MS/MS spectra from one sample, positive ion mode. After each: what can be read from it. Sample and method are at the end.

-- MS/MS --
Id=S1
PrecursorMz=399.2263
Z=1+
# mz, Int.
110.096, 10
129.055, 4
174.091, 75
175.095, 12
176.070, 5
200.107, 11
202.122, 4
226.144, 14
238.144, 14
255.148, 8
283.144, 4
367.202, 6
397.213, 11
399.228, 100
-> Assigned ions: 238.144 C13H20NO3+, 174.091 C11H12NO+. [M+H]+ of C23H30N2O4. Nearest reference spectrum Mitragynine, CCC1CN2CCc3c([nH]c4cccc(OC)c34)C2CC1C(=COC)C(=O)OC; the fit is partial, so an isomer is as likely. Eluted at 15.0 min.

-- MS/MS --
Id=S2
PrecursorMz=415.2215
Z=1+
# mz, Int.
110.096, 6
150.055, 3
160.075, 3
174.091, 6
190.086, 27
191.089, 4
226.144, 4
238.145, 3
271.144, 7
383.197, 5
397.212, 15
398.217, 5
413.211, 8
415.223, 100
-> Main product ions: 397.212 C23H29N2O4+, 383.197 C22H27N2O4+, 271.144 C16H19N2O2+, 190.086 C11H12NO2+, 174.091 C11H12NO+, 110.096 C7H12N+. 7-Hydroxymitragynine, CCC1CN2CCC3(O)C(=Nc4cccc(OC)c43)C2CC1C(=COC)C(=O)OC or a close isomer (C23H30N2O5, [M+H]+). Eluted at 14.9 min.

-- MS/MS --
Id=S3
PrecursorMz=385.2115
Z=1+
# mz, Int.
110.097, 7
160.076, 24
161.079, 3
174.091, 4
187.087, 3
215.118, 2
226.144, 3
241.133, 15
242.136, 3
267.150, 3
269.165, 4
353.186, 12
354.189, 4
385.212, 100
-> Fragment formulas: 241.133 C15H17N2O+, 160.076 C10H10NO+. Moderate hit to Isorhynchophylline, N12CCC3(C(=O)Nc4ccccc43)C1CC(C(=COC)C(=O)OC)C(CC)C2; C22H28N2O4 as [M+H]+. The formula is firmer than the structure. Compound class: Organoheterocyclic compounds > Indolizidines. Eluted at 14.9 min.

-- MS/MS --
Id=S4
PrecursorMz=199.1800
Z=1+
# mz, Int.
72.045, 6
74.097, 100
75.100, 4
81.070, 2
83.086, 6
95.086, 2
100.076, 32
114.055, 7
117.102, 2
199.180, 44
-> Fragment formulas: 100.076 C5H10NO+, 83.086 C6H11+, 74.097 C4H12N+, 72.045 C3H6NO+. Ion C11H23N2O+, likely [M+H]+ of C11H22N2O; structure open. Likely class: Organic carbonic acids and derivatives. Eluted at 14.9 min.
Chance of each structure for C11H22N2O [M+H]+: 3-cyclohexyl-1,1-diethylurea, CCN(CC)C(=O)NC1CCCCC1 (0.20) | other (0.80)

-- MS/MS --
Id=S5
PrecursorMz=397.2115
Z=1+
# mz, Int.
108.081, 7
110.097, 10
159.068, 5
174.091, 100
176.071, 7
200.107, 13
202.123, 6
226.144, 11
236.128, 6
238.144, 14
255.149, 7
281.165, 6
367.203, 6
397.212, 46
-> Fragment formulas: 238.144 C13H20NO3+, 200.107 C13H14NO+, 174.091 C11H12NO+. Ion C23H29N2O4+, likely [M+H]+ of C23H28N2O4; structure open. Eluted at 15.0 min.
Chance of each structure for C23H28N2O4 [M+H]+: Paynantheine, C=CC1CN2CCc3c([nH]c4cccc(OC)c34)C2CC1C(=COC)C(=O)OC (0.31) | other (0.69)

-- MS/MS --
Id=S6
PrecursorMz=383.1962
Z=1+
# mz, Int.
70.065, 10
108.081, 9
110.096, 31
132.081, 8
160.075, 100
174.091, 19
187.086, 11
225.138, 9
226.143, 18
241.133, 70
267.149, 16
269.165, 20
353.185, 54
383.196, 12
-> Peaks explained: 241.133 C15H17N2O+, 160.075 C10H10NO+. The ion is C22H27N2O4+. May be an in-source fragment. Eluted at 14.9 min.

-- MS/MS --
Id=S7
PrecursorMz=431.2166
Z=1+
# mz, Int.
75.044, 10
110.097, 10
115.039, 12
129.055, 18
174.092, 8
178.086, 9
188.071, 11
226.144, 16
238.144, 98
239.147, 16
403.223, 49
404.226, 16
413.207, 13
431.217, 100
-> Main product ions: 403.223 C22H31N2O5+, 238.144 C13H20NO3+. Ion C23H31N2O6+, likely [M+H]+ of C23H30N2O6; structure open. Eluted at 14.9 min.

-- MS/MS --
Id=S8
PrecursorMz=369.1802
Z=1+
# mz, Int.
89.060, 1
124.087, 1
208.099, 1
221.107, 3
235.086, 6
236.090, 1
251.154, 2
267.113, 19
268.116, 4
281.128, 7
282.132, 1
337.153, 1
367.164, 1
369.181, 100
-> The ion is C21H25N2O4+. May be an in-source fragment. Eluted at 15.0 min.

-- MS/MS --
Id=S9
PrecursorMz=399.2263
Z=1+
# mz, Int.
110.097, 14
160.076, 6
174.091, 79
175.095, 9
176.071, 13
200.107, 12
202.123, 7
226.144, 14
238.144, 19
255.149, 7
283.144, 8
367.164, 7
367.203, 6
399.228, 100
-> Fragment formulas: 238.144 C13H20NO3+, 174.091 C11H12NO+, 110.097 C7H12N+. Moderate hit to Mitragynine, CCC1CN2CCc3c([nH]c4cccc(OC)c34)C2CC1C(=COC)C(=O)OC; C23H30N2O4 as [M+H]+. The formula is firmer than the structure. Eluted at 14.9 min.

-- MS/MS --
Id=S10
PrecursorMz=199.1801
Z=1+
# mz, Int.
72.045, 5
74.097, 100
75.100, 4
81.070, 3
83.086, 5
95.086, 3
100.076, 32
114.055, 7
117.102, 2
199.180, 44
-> Fragment formulas: 100.076 C5H10NO+, 83.086 C6H11+, 74.097 C4H12N+. Ion C11H23N2O+, likely [M+H]+ of C11H22N2O; structure open. Likely class: Organic carbonic acids and derivatives. Eluted at 15.0 min.
Chance of each structure for C11H22N2O [M+H]+: 3-cyclohexyl-1,1-diethylurea, CCN(CC)C(=O)NC1CCCCC1 (0.20) | other (0.80)

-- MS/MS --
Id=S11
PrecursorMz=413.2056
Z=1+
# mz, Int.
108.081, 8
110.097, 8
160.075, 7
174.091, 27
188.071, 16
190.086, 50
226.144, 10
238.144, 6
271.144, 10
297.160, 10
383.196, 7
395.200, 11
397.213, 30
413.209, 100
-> Ion C23H29N2O5+, likely [M+H]+ of C23H28N2O5; structure open. Eluted at 15.0 min.

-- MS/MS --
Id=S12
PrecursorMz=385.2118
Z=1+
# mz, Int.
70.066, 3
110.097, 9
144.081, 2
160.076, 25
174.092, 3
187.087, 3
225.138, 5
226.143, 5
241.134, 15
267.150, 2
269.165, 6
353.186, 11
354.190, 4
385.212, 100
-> Assigned ions: 241.134 C15H17N2O+, 160.076 C10H10NO+. C22H28N2O4, [M+H]+: Isorhynchophylline or an isomer (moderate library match). CCC1CN2CCC3(C(=O)Nc4ccccc43)C2CC1C(=COC)C(=O)OC. Eluted at 15.0 min.

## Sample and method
Sample origin: Mitragyna speciosa
Instrument: Q Exactive Plus
Sample: strain: red vein; method: positive mode, Q Exactive Plus; material: leaf
Data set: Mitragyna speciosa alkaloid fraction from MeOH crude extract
